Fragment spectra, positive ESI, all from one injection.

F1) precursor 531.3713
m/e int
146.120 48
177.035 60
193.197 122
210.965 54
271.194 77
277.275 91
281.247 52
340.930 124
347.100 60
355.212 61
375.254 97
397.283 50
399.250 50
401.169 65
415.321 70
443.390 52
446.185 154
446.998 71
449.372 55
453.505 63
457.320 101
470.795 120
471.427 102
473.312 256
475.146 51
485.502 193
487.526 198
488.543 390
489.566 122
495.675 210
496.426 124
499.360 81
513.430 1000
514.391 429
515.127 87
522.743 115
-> Unassigned. RT = 36.7 min

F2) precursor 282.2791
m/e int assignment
95.085 66 C7H11+
97.065 26 C6H9O+
97.101 97 C7H13+
100.076 43 C5H10NO+
107.085 28 C8H11+
109.101 60 C8H13+
111.080 43 C7H11O+
111.117 73 C8H15+
114.091 82 C6H12NO+
121.101 55 C9H13+
123.117 35 C9H15+
125.096 38 C8H13O+
125.133 29 C9H17+
128.107 70 C7H14NO+
135.117 95 C10H15+
137.133 26 C10H17+
139.112 33 C9H15O+
142.123 54 C8H16NO+
149.132 82 C11H17+
151.148 26 C11H19+
153.127 24 C10H17O+
156.138 42 C9H18NO+
163.148 54
165.164 20 C12H21+
167.143 17 C11H19O+
170.154 34 C10H20NO+
177.164 41
181.159 16 C12H21O+
184.170 30 C11H22NO+ (C7H14 lost)
191.180 29
198.186 24 C12H24NO+ (C6H12 lost)
212.201 29 C13H26NO+ (C5H10 lost)
226.217 25 C14H28NO+ (C4H8 lost)
247.242 284 C18H31+ (H2O + NH3 lost)
265.253 239 C18H33O+ (NH3 lost)
282.279 1000 C18H36NO+ precursor
-> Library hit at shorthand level: FA 18:1 amide | C18H35NO | [M+H]+. Belongs to fatty acid amide. RT = 32.6 min

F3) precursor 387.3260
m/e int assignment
128.953 17
173.096 111 C12H13O+
201.128 698 C14H17O+
219.138 54 C14H19O2+
387.326 1000 C26H43O2+ precursor
-> Best ion formula, uncertain: C26H43O2+. RT = 38.4 min

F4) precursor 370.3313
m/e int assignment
90.984 38
95.085 774 C7H11+
97.101 910 C7H13+
99.080 103 C6H11O+
102.091 100 C5H12NO+
107.086 76 C8H11+
109.101 637 C8H13+
111.117 369 C8H15+
113.096 185 C7H13O+
116.968 345
121.101 92 C9H13+
123.117 368 C9H15+
125.132 57 C9H17+
127.112 210 C8H15O+
128.953 76
137.132 123 C10H17+
141.128 143 C9H17O+
151.150 63
169.161 52
195.036 633
198.801 43
214.148 45
224.151 43
231.292 50
295.832 44
300.256 56
305.321 70
321.155 42
324.326 770 C21H42NO+ (CH2O2 lost)
325.330 374
328.170 45
328.322 1000 C20H42NO2+ (C2H2O lost)
334.310 190 C22H40NO+ (2 H2O lost)
340.357 92
352.329 99
-> Ion C22H44NO3+, likely [M+H]+ of C22H43NO3; structure open. RT = 33.3 min.
Chance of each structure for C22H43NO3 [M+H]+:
- 2-acetamidoicosanoic acid, CCCCCCCCCCCCCCCCCCC(NC(C)=O)C(=O)O, p=19%
- other, p=81%

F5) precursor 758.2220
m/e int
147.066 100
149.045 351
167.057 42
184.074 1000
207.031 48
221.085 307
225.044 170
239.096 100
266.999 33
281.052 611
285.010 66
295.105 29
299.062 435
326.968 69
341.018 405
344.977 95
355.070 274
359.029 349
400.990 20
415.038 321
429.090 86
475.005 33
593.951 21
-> No annotation. RT = 35.4 min

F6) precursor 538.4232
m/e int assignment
104.107 982 C5H14NO+
167.980 274
184.073 126 C5H15NO4P+
281.051 34
283.049 35
301.059 29
417.037 32
477.273 77
495.281 68
538.422 1000 C28H61NO6P+ precursor
-> Ion C28H61NO6P+, likely [M+H]+ of C28H60NO6P; structure open. RT = 32.8 min

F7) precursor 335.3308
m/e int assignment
93.053 38
95.085 63 C7H11+
97.101 64 C7H13+
109.101 112 C8H13+
116.135 29
123.117 71 C9H15+
125.096 38 C8H13O+
137.133 50 C10H17+
149.133 56 C11H17+
151.149 39 C11H19+
167.143 71 C11H19O+
170.856 35
191.179 78 C14H23+
273.139 29
317.320 79 C23H41+ (H2O lost)
335.332 1000 C23H43O+ precursor
-> The ion is C23H43O+. RT = 36.7 min.
Chance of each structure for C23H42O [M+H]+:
- 2-[(Z)-hexadec-2-enyl]-3-[(Z)-pent-2-enyl]oxirane, CCC=CCC1OC1CC=CCCCCCCCCCCCCC, p=11%
- 1-cyclopentyloctadec-9-en-1-one, CCCCCCCCC=CCCCCCCCC(=O)C1CCCC1, p=5%
- 1-cyclobutyl-12-methyloctadec-9-en-1-one, CCCCCCC(C)CC=CCCCCCCCC(=O)C1CCC1, p=4%
- CCCCCC=CCC=CC(=O)CCCCCCCCCCCC (in silico), p=4%
- other, p=76%

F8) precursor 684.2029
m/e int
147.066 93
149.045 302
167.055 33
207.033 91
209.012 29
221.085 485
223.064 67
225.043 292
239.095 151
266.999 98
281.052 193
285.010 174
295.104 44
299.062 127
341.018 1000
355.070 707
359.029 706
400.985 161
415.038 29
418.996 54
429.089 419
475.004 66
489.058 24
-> No confident match or formula. RT = 35.8 min

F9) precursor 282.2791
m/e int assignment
95.085 78 C7H11+
97.065 29 C6H9O+
97.101 122 C7H13+
100.076 54 C5H10NO+
107.085 30 C8H11+
109.101 63 C8H13+
111.080 48 C7H11O+
111.117 89 C8H15+
114.091 105 C6H12NO+
121.101 71 C9H13+
123.117 39 C9H15+
125.096 51 C8H13O+
125.132 26 C9H17+
128.107 77 C7H14NO+
135.117 105 C10H15+
137.132 25 C10H17+
139.112 44 C9H15O+
142.123 54 C8H16NO+
149.132 108 C11H17+
151.148 32 C11H19+
153.127 32 C10H17O+
156.138 48 C9H18NO+
163.148 73
165.163 19 C12H21+
167.143 27 C11H19O+
170.154 41 C10H20NO+
177.164 46
181.159 19 C12H21O+
184.169 33 C11H22NO+ (C7H14 lost)
191.179 34
198.185 35 C12H24NO+ (C6H12 lost)
212.201 29 C13H26NO+ (C5H10 lost)
226.217 38 C14H28NO+ (C4H8 lost)
247.242 328 C18H31+ (H2O + NH3 lost)
265.252 302 C18H33O+ (NH3 lost)
282.279 1000 C18H36NO+ precursor
-> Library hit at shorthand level: FA 18:1 amide | C18H35NO | [M+H]+. Belongs to fatty acid amide. RT = 36.9 min

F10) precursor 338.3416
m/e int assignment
97.062 22
124.979 23
135.066 25
149.167 26
163.043 27
184.163 20
191.084 21
198.085 46
212.185 44
226.226 48
240.174 44
254.270 37
268.185 43
282.209 33
303.273 462
320.317 26
321.314 1000 C22H41O+ (NH3 lost)
-> The ion is C22H44NO+. RT = 38.4 min

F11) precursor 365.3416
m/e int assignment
95.085 312 C7H11+
95.114 129
97.101 260 C7H13+
103.930 109
109.101 590 C8H13+
111.116 191 C8H15+
113.060 1000 C6H9O2+
121.100 143 C9H13+
123.081 286 C8H11O+
123.117 643 C9H15+
127.075 318 C7H11O2+
128.953 140
137.096 346 C9H13O+
137.133 700 C10H17+
141.091 350 C8H13O2+
151.112 132 C10H15O+
151.148 571 C11H19+
155.107 424 C9H15O2+
165.128 259 C11H17O+
165.165 205
175.147 105
179.143 304 C12H19O+
179.180 247 C13H23+
183.137 246 C11H19O2+
193.160 135
193.194 231
197.153 235 C12H21O2+
211.170 194 C13H23O2+
225.183 167
234.757 100
239.200 123 C15H27O2+
264.188 106
281.252 105
319.337 278 C23H43+ (CH2O2 lost)
329.253 129
347.330 307 C24H43O+ (H2O lost)
-> The ion is C24H45O2+. RT = 36.1 min

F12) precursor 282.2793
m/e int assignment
95.085 59 C7H11+
97.065 26 C6H9O+
97.101 97 C7H13+
100.076 40 C5H10NO+
107.085 23 C8H11+
109.101 55 C8H13+
111.080 41 C7H11O+
111.117 63 C8H15+
114.091 72 C6H12NO+
121.101 53 C9H13+
123.117 29 C9H15+
125.096 35 C8H13O+
125.133 23 C9H17+
128.107 62 C7H14NO+
135.117 87 C10H15+
137.133 23 C10H17+
139.112 33 C9H15O+
142.123 42 C8H16NO+
149.133 82 C11H17+
151.148 18 C11H19+
153.128 31 C10H17O+
156.138 36 C9H18NO+
163.148 51
165.164 19 C12H21+
167.143 23 C11H19O+
170.154 27 C10H20NO+
177.164 35
184.170 25 C11H22NO+ (C7H14 lost)
191.180 33
198.185 22 C12H24NO+ (C6H12 lost)
209.190 12
212.201 28 C13H26NO+ (C5H10 lost)
226.217 26 C14H28NO+ (C4H8 lost)
247.242 250 C18H31+ (H2O + NH3 lost)
265.253 237 C18H33O+ (NH3 lost)
282.279 1000 C18H36NO+ precursor
-> FA 18:1 amide, C18H35NO, [M+H]+ (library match). (fatty acid amide). RT = 33.7 min

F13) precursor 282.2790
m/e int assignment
95.085 76 C7H11+
97.065 37 C6H9O+
97.101 126 C7H13+
100.075 55 C5H10NO+
107.085 27 C8H11+
109.101 61 C8H13+
111.080 43 C7H11O+
111.117 88 C8H15+
114.091 97 C6H12NO+
121.101 72 C9H13+
123.117 45 C9H15+
125.096 40 C8H13O+
125.133 28 C9H17+
128.107 78 C7H14NO+
135.117 101 C10H15+
137.132 34 C10H17+
139.112 44 C9H15O+
142.123 56 C8H16NO+
149.133 101 C11H17+
151.148 30 C11H19+
153.128 39 C10H17O+
156.138 48 C9H18NO+
163.148 58
165.164 26 C12H21+
167.143 23 C11H19O+
170.154 43 C10H20NO+
177.164 52
184.170 41 C11H22NO+ (C7H14 lost)
191.180 40
195.174 21 C13H23O+ (C5H13N lost)
198.185 30 C12H24NO+ (C6H12 lost)
212.201 35 C13H26NO+ (C5H10 lost)
226.217 31 C14H28NO+ (C4H8 lost)
247.242 352 C18H31+ (H2O + NH3 lost)
265.253 298 C18H33O+ (NH3 lost)
282.279 1000 C18H36NO+ precursor
-> C18H35NO, seen as [M+H]+: FA 18:1 amide. Belongs to fatty acid amide. RT = 37.9 min

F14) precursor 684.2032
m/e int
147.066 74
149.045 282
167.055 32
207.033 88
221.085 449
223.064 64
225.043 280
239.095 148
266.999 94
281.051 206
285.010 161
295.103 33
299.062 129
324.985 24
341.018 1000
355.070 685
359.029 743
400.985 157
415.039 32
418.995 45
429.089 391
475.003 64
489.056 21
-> Unknown. RT = 34.7 min

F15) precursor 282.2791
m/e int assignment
95.085 89 C7H11+
97.065 30 C6H9O+
97.101 129 C7H13+
100.076 52 C5H10NO+
107.086 27 C8H11+
109.101 67 C8H13+
111.080 46 C7H11O+
111.117 101 C8H15+
114.091 99 C6H12NO+
121.101 71 C9H13+
123.117 46 C9H15+
125.096 44 C8H13O+
125.132 36 C9H17+
128.107 89 C7H14NO+
135.117 101 C10H15+
137.133 30 C10H17+
139.112 47 C9H15O+
142.123 63 C8H16NO+
149.133 115 C11H17+
151.148 28 C11H19+
153.128 28 C10H17O+
156.138 43 C9H18NO+
163.148 72
165.164 25 C12H21+
170.154 43 C10H20NO+
177.164 39
181.159 20 C12H21O+
184.170 32 C11H22NO+ (C7H14 lost)
191.179 45
198.186 35 C12H24NO+ (C6H12 lost)
209.189 20
212.201 31 C13H26NO+ (C5H10 lost)
226.217 32 C14H28NO+ (C4H8 lost)
247.242 325 C18H31+ (H2O + NH3 lost)
265.253 310 C18H33O+ (NH3 lost)
282.279 1000 C18H36NO+ precursor
-> FA 18:1 amide, C18H35NO, [M+H]+ (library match). Double-bond position and branching are not determined. Belongs to fatty acid amide. RT = 35.9 min

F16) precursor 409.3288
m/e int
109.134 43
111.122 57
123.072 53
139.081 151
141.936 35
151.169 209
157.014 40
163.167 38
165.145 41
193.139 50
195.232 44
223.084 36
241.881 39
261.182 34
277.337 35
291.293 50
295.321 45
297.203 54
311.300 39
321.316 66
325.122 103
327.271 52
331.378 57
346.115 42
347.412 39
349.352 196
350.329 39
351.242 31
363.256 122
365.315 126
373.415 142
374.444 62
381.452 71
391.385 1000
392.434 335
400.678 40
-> Unknown. RT = 38.9 min

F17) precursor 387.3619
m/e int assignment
93.070 123 C7H9+
95.085 490 C7H11+
97.064 158 C6H9O+
97.101 131 C7H13+
107.085 325 C8H11+
109.101 538 C8H13+
111.116 129 C8H15+
119.086 141 C9H11+
121.101 485 C9H13+
123.117 331 C9H15+
128.954 141
133.101 288 C10H13+
135.117 368 C10H15+
137.132 110 C10H17+
147.117 341 C11H15+
149.132 421 C11H17+
151.148 125 C11H19+
161.133 332 C12H17+
163.148 216 C12H19+
173.132 97 C13H17+
175.148 270 C13H19+
177.163 110
189.164 203 C14H21+
193.159 102 C13H21O+
201.162 106
217.197 82
219.212 121
233.189 165 C16H25O+
233.229 140
245.228 90
259.242 253 C19H31+
273.257 129 C20H33+
275.237 119 C19H31O+
287.273 299 C21H35+
369.352 132 C27H45+ (H2O lost)
387.362 1000 C27H47O+ precursor
-> The ion is C27H47O+. RT = 35.5 min.
Chance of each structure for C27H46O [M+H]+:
- CC(C)CCCC(C)C1CCC2C3CCC4CC(O)CCC4(C)C3=CCC12C, p=15%
- other, p=85%

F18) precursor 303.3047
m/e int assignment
91.054 12
93.070 135 C7H9+
95.085 223 C7H11+
97.101 53 C7H13+
107.086 189 C8H11+
109.101 181 C8H13+
111.117 24 C8H15+
121.101 375 C9H13+
123.117 100 C9H15+
135.117 517 C10H15+
137.133 48 C10H17+
149.133 385 C11H17+
151.148 28 C11H19+
163.148 216 C12H19+
165.164 19
177.164 134 C13H21+
179.179 16
191.180 88 C14H23+
193.195 16
205.195 74 C15H25+ (C7H14 lost)
207.211 19
219.211 70 C16H27+ (C6H12 lost)
221.227 32 C16H29+ (C6H10 lost)
233.227 69 C17H29+ (C5H10 lost)
235.242 15
247.242 76 C18H31+ (C4H8 lost)
261.258 40 C19H33+ (C3H6 lost)
303.305 1000 C22H39+ precursor
-> The ion is C22H39+. RT = 37.7 min.
Chance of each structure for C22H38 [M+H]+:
- CCC=CCC=CCC=CCC=CCCCCCCCCC (in silico), p=11%
- other, p=89%

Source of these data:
Species: Homo sapiens
Instrument: LTQ Orbitrap Velos
Method: lipidomics, positive mode
Time: 0 hours
Material: Calu-3 2B4 cells
Treatment: MERS-CoV delta16 mutant infection
Title: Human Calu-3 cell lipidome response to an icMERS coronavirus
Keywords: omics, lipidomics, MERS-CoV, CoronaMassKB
